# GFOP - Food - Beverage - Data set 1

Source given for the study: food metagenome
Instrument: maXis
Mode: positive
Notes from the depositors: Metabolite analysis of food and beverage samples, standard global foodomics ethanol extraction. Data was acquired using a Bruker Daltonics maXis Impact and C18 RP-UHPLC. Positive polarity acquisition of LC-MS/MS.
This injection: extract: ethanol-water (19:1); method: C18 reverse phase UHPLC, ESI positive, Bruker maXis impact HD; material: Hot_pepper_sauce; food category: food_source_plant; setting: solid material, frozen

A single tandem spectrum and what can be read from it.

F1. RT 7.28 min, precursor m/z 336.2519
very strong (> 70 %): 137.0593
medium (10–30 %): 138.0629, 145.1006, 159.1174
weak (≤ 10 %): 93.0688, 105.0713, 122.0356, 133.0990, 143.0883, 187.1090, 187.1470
Composition C20H34NO3+; not identified further. Confidence 1.00.
Peak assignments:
- m/z 187.1470 C14H19+ (loss of C6H15NO3)
- m/z 145.1006 C11H13+ (loss of C9H21NO3)
- m/z 137.0593 C8H9O2+ (loss of C12H25NO)
- m/z 93.0688 C7H9+
